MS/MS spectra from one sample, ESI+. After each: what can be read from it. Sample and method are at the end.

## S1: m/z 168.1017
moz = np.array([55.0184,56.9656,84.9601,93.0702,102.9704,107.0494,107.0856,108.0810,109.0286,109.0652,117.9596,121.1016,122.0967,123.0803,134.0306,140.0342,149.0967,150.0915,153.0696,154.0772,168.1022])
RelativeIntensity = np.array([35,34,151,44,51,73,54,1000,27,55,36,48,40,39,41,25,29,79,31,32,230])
label = ["","","","C7H9+","","C7H7O+","C8H11+","C7H10N+","","C7H9O+","","","C8H12N+","","","","","C9H12NO+","","","precursor"]
Interpretation: Likely formula C9H13NO2 ([M+H]+, ion C9H14NO2+). Observed at 4.9 min.

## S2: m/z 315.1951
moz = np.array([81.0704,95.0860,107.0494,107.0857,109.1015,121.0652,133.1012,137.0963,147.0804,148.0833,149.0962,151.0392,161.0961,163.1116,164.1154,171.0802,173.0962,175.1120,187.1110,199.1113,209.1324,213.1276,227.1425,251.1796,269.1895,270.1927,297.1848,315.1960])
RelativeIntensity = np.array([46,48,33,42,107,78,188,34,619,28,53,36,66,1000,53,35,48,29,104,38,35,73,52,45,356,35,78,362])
label = ["C6H9+","C7H11+","","C8H11+","C8H13+","C8H9O+","C10H13+","","C10H11O+","","C10H13O+","","C11H13O+","C11H15O+","","","C12H13O+","","C13H15O+","","","C15H17O+","C16H19O+","C19H23+","C19H25O+","","C20H25O2+","precursor"]
Interpretation: Composition C20H27O3+; not identified further. Observed at 4.9 min.

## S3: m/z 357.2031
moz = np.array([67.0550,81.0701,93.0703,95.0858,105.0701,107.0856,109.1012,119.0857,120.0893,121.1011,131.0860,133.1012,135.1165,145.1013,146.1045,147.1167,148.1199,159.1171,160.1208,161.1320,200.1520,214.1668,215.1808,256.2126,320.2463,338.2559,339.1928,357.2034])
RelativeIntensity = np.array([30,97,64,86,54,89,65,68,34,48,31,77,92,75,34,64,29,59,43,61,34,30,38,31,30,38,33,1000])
label = ["C5H7+","C6H9+","C7H9+","C7H11+","C8H9+","C8H11+","C8H13+","C9H11+","","C9H13+","C10H11+","C10H13+","C10H15+","C11H13+","","C11H15+","","C12H15+","","C12H17+","","","","","","","C20H28NaO3+","precursor"]
Interpretation: Likely formula C20H30O4 ([M+Na]+, ion C20H30NaO4+). Observed at 4.9 min.

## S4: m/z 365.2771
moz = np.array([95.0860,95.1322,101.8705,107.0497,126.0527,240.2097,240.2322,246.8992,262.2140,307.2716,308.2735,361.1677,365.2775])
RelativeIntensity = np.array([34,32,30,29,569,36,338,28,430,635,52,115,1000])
label = ["C7H11+","","","C7H7O+","C4H9NNaO2+","","C15H30NO+","","C15H29NNaO+","C17H36N2NaO+","","","precursor"]
Interpretation: [M+Na]+ of C19H38N2O3: Lauramidopropyl betaine, CCCCCCCCCCCC(=O)NCCC[N+](C)(C)CC(=O)[O-], or an isomer much like it. Observed at 4.9 min.
Possible structures for C19H38N2O3 [M+Na]+ (probability): Lauramidopropyl betaine, CCCCCCCCCCCC(=O)NCCC[N+](C)(C)CC(=O)[O-] 0.93; other 0.07

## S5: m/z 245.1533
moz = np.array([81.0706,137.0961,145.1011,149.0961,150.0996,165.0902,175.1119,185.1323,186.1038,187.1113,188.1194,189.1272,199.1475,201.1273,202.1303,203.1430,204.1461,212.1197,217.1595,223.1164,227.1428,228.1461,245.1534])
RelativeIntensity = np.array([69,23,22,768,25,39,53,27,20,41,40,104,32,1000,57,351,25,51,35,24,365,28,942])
label = ["C6H9+","","","C10H13O+","","","C12H15O+","","","C13H15O+","","C13H17O+","","C14H17O+","","C14H19O+","","","","","C16H19O+","","precursor"]
Interpretation: Composition C16H21O2+; not identified further. Likely class: Benzopyrans. Observed at 4.9 min.

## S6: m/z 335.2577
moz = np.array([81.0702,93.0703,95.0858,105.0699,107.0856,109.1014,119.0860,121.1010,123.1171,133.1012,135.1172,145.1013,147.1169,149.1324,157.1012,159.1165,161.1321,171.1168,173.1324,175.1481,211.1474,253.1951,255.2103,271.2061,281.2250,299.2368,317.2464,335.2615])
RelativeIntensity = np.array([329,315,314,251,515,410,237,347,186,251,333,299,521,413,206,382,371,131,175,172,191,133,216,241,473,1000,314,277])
label = ["","","C7H11+","C8H9+","C8H11+","C8H13+","C9H11+","C9H13+","C9H15+","C10H13+","C10H15+","C11H13+","C11H15+","C11H17+","C12H13+","C12H15+","C12H17+","C13H15+","C13H17+","C13H19+","","","C19H27+","","","C21H31O+","","precursor"]
Interpretation: Level 3: C21H34O3 | [M+H]+ | 11-Keto-pregnanediol or isomer | CC(O)C1CCC2C3CCC4CC(O)CCC4(C)C3C(=O)CC12C. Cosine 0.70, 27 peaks. Observed at 4.9 min.

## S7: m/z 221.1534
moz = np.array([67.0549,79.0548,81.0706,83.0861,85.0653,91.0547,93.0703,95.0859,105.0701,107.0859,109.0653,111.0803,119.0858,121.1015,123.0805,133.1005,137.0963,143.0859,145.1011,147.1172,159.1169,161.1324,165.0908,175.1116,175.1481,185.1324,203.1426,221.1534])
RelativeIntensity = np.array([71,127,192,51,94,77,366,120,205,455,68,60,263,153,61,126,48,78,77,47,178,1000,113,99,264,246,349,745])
label = ["C5H7+","C6H7+","C6H9+","C6H11+","C5H9O+","C7H7+","C7H9+","C7H11+","C8H9+","C8H11+","C7H9O+","C7H11O+","C9H11+","C9H13+","C8H11O+","C10H13+","C9H13O+","C11H11+","C11H13+","C11H15+","C12H15+","C12H17+","C10H13O2+","C12H15O+","C13H19+","C14H17+","C14H19O+","precursor"]
Interpretation: Composition C14H21O2+; not identified further. Observed at 5.0 min.

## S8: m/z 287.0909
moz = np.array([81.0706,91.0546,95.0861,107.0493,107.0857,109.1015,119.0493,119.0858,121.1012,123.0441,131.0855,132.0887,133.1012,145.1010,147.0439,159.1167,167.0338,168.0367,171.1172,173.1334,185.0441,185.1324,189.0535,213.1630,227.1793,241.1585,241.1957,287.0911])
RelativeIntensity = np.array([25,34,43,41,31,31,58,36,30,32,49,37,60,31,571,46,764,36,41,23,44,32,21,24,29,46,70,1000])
label = ["","C7H7+","","","","","C8H7O+","","","C7H7O2+","","","","","C9H7O2+","","C8H7O4+","","","","","","","","","","","precursor"]
Interpretation: Formula C16H14O5, ion [M+H]+. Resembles Sakuranetin (COc1cc(O)c2c(c1)OC(c1ccc(O)cc1)CC2=O) but not peak for peak; possibly an isomer. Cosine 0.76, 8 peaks. Observed at 5.0 min.

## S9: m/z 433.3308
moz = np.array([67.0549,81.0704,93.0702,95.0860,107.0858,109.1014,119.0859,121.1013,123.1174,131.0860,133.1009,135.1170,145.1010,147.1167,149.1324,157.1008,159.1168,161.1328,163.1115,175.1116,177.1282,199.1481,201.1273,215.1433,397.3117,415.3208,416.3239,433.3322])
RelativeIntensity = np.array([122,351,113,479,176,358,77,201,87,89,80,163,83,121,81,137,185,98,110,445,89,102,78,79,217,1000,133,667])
label = ["C5H7+","C6H9+","C7H9+","C7H11+","C8H11+","C8H13+","C9H11+","C9H13+","C9H15+","C10H11+","C10H13+","C10H15+","C11H13+","C11H15+","C11H17+","C12H13+","C12H15+","","C11H15O+","C12H15O+","C12H17O+","C15H19+","C14H17O+","C15H19O+","C27H41O2+","C27H43O3+","","precursor"]
Interpretation: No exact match. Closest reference: 7-Oxocholesterol, CC(C)CCCC(C)C1CCC2C3C(=O)C=C4CC(O)CCC4(C)C3CCC12C ([M+H]+ 401.3414), shifted by +31.9898 (+O2). So [M+H]+ of C27H44O4. Probably two more oxygens; the site is not known. The link is tentative. Observed at 5.0 min.

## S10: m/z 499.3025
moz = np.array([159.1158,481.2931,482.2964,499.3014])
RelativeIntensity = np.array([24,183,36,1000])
label = ["","C28H42NaO5+","","precursor"]
Interpretation: Likely formula C28H44O6 ([M+Na]+, ion C28H44NaO6+). Likely class: Steroids and steroid derivatives. Observed at 5.0 min.
Possible structures for C28H44O6 [M+Na]+ (probability): CC(C)C(C)C1OC1C(C)(O)C1CCC2(O)C3=CC(=O)C4CC(O)C(O)CC4(C)C3CCC12C 0.07; CC(CCC(=O)OCC#CCO)C1CCC2C3C(O)CC4CC(O)CCC4(C)C3CC(O)C12C 0.03; other 0.90

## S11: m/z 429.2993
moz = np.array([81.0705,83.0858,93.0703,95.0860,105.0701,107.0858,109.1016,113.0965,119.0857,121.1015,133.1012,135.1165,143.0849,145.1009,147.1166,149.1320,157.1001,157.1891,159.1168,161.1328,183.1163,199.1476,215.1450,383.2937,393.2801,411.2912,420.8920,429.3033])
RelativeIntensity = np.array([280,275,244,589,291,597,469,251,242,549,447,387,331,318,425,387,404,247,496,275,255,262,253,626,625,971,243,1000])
label = ["C6H9+","C6H11+","C7H9+","C7H11+","C8H9+","C8H11+","C8H13+","C7H13O+","C9H11+","C9H13+","C10H13+","C10H15+","C11H11+","C11H13+","C11H15+","C11H17+","","","C12H15+","C12H17+","C14H15+","C15H19+","","C26H39O2+","C27H37O2+","C27H39O3+","","precursor"]
Interpretation: Composition C27H41O4+; not identified further. Observed at 5.0 min.

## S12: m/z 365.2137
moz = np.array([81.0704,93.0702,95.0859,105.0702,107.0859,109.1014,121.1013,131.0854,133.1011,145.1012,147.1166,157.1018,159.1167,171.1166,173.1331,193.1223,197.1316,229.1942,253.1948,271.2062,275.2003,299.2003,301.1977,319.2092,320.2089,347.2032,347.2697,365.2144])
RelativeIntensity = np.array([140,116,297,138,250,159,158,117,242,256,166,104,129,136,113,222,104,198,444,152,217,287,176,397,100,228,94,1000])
label = ["C6H9+","C7H9+","C7H11+","C8H9+","C8H11+","C8H13+","C9H13+","C10H11+","C10H13+","C11H13+","C11H15+","C12H13+","C12H15+","C13H15+","C13H17+","C12H17O2+","","","C19H25+","C19H27O+","C18H27O2+","C20H27O2+","C20H29S+","C20H31OS+","","C21H31O2S+","","precursor"]
Interpretation: The ion is best explained as C21H33O3S+. Observed at 5.0 min.

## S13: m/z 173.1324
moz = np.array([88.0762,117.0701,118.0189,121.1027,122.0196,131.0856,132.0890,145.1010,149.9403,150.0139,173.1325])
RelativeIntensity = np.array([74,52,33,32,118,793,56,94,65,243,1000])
label = ["","C9H9+","","","","C10H11+","","C11H13+","","","precursor"]
Interpretation: Composition C13H17+; not identified further. Observed at 5.1 min.
Possible structures for C13H18O [M+H-H2O]+ (probability): 1,4,4-trimethyl-2,3-dihydronaphthalen-1-ol, CC1(C)CCC(C)(O)c2ccccc21 0.04; 2-(5,6,7,8-tetrahydronaphthalen-2-yl)propan-2-ol, CC(C)(O)c1ccc2c(c1)CCCC2 0.04; 2-(5,6,7,8-tetrahydronaphthalen-1-yl)propan-2-ol, CC(C)(O)c1cccc2c1CCCC2 0.03; other 0.89

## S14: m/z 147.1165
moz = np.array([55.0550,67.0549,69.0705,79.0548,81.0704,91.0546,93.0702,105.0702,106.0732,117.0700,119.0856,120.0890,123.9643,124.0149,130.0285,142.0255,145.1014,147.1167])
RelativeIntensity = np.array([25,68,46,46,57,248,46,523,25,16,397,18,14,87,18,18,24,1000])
label = ["C4H7+","C5H7+","C5H9+","C6H7+","C6H9+","C7H7+","C7H9+","C8H9+","","","C9H11+","","","","","","","precursor"]
Interpretation: Composition C11H15+; not identified further. Observed at 5.1 min.

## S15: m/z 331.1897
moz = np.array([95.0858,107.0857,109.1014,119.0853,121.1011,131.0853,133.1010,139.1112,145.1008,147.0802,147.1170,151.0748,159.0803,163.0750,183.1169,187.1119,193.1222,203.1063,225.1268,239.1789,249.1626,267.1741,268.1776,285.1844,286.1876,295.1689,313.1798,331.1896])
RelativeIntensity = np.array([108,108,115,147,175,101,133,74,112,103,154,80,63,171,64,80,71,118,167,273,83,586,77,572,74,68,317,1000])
label = ["C7H11+","C8H11+","C8H13+","C9H11+","C9H13+","C10H11+","C10H13+","C9H15O+","C11H13+","C10H11O+","C11H15+","C9H11O2+","C11H11O+","C10H11O2+","C14H15+","C13H15O+","C12H17O2+","C13H15O2+","C16H17O+","C18H23+","","C19H23O+","","C19H25O2+","","C20H23O2+","C20H25O3+","precursor"]
Interpretation: Composition C20H27O4+; not identified further. Observed at 5.1 min.

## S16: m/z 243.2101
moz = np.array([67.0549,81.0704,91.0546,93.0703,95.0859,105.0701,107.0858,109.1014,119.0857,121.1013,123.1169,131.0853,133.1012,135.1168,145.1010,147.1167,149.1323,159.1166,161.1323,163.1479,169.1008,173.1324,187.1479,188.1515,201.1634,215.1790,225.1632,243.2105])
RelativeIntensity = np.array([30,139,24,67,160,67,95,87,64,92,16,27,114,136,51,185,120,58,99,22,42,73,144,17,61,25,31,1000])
label = ["C5H7+","C6H9+","C7H7+","C7H9+","C7H11+","C8H9+","C8H11+","C8H13+","C9H11+","C9H13+","C9H15+","C10H11+","C10H13+","C10H15+","C11H13+","C11H15+","C11H17+","C12H15+","C12H17+","C12H19+","","C13H17+","C14H19+","","C15H21+","C16H23+","","precursor"]
Interpretation: Composition C18H27+; not identified further. Observed at 5.1 min.

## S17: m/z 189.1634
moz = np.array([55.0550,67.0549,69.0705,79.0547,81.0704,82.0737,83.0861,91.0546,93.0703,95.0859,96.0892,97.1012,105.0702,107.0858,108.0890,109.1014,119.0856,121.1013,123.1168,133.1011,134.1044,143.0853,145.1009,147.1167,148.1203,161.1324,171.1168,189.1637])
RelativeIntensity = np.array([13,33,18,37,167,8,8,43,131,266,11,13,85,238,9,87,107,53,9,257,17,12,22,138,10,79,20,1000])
label = ["C4H7+","C5H7+","C5H9+","C6H7+","C6H9+","","","C7H7+","C7H9+","C7H11+","","C7H13+","C8H9+","C8H11+","","C8H13+","C9H11+","C9H13+","","C10H13+","","","C11H13+","C11H15+","","C12H17+","","precursor"]
Interpretation: Composition C14H21+; not identified further. Observed at 5.1 min.

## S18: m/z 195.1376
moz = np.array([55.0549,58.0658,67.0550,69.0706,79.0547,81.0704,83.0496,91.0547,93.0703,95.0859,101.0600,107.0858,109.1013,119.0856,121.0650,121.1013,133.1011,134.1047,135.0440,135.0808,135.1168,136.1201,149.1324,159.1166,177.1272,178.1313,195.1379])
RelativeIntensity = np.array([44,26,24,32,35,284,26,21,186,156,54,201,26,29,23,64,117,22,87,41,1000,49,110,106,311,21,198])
label = ["C4H7+","","","","","C6H9+","","","C7H9+","C7H11+","C5H9O2+","C8H11+","","","","C9H13+","C10H13+","","","C9H11O+","C10H15+","","C11H17+","C12H15+","C12H17O+","","precursor"]
Interpretation: Composition C12H19O2+; not identified further. Observed at 5.1 min.

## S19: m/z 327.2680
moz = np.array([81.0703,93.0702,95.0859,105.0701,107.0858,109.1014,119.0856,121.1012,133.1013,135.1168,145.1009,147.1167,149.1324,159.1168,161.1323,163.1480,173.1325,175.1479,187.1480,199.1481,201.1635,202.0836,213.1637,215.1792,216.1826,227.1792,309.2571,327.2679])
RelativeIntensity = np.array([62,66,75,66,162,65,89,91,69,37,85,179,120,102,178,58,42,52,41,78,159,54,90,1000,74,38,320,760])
label = ["C6H9+","C7H9+","C7H11+","C8H9+","C8H11+","C8H13+","C9H11+","C9H13+","C10H13+","","C11H13+","C11H15+","C11H17+","C12H15+","C12H17+","C12H19+","C13H17+","C13H19+","C14H19+","C15H19+","C15H21+","","C16H21+","C16H23+","","","C23H33+","precursor"]
Interpretation: Composition C23H35O+; not identified further. Likely class: Steroids and steroid derivatives. Observed at 5.1 min.

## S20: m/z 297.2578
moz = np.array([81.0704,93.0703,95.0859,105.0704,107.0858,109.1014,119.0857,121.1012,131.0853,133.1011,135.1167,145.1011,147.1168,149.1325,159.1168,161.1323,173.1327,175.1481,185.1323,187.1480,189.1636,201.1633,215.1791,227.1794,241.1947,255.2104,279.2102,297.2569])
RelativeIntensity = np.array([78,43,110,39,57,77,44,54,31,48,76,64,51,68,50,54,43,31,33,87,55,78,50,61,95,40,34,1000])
label = ["C6H9+","C7H9+","C7H11+","C8H9+","C8H11+","C8H13+","C9H11+","C9H13+","C10H11+","C10H13+","C10H15+","C11H13+","C11H15+","C11H17+","C12H15+","C12H17+","C13H17+","C13H19+","C14H17+","C14H19+","C14H21+","C15H21+","C16H23+","C17H23+","C18H25+","C19H27+","","precursor"]
Interpretation: Composition C22H33+; not identified further. Observed at 5.1 min.

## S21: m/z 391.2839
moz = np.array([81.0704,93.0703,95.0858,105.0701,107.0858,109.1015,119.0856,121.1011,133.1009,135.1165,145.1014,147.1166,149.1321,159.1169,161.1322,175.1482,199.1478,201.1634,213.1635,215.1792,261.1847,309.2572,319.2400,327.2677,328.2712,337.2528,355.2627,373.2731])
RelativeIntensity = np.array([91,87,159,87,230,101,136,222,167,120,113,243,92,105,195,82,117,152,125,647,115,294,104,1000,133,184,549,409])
label = ["","","C7H11+","C8H9+","C8H11+","C8H13+","C9H11+","C9H13+","C10H13+","C10H15+","C11H13+","C11H15+","C11H17+","C12H15+","C12H17+","C13H19+","C15H19+","C15H21+","C16H21+","C16H23+","C17H25O2+","C23H33+","","C23H35O+","","C24H33O+","C24H35O2+","C24H37O3+"]
Interpretation: Putatively 12-Ketolithocholic acid (C24H38O4, [M+H]+): CC(CCC(=O)O)C1CCC2C3CCC4CC(O)CCC4(C)C3CC(=O)C12C. Observed at 5.1 min.

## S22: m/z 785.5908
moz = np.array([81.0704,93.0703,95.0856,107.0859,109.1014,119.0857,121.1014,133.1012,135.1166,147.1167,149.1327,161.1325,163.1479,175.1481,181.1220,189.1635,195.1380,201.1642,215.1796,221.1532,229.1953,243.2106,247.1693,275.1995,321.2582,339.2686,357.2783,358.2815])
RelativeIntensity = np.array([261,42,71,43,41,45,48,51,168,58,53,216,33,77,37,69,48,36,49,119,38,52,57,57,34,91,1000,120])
label = ["C6H9+","C7H9+","C7H11+","C8H11+","C8H13+","C9H11+","C9H13+","C10H13+","C10H15+","C11H15+","C11H17+","C12H17+","","C13H19+","","C14H21+","C12H19O2+","","C16H23+","C14H21O2+","","C18H27+","C16H23O2+","","","C24H35O+","C24H37O2+",""]
Interpretation: Composition C48H81O8+; not identified further. Likely class: Steroids and steroid derivatives. Observed at 5.1 min.
Possible structures for C24H40O4 [2M+H]+ (probability): Hyodeoxycholic acid, CC(CCC(=O)O)C1CCC2C3CC(O)C4CC(O)CCC4(C)C3CCC12C 0.30; ChenoDeoxyCholic acid, CC(CCC(=O)O)C1CCC2C3C(O)CC4CC(O)CCC4(C)C3CCC12C 0.12; CC(CCC(=O)O)C1CCC2C3CCC4CC(O)CCC4(C)C3C(O)CC12C 0.04; other 0.54

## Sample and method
Organism or sample type: Rattus norvegicus
MS platform: Q Exactive
Strain: Sprague Dawley
Latitude and longitude as deposited: 42.06 N, 87.67 W
Treatment: control diet
Time: time point 2
Method: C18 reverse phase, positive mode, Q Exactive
Extract: methanol-water methanol-water (1:1)
Material: feces
Dataset: ONR Primary - Stool and Plasma
MassIVE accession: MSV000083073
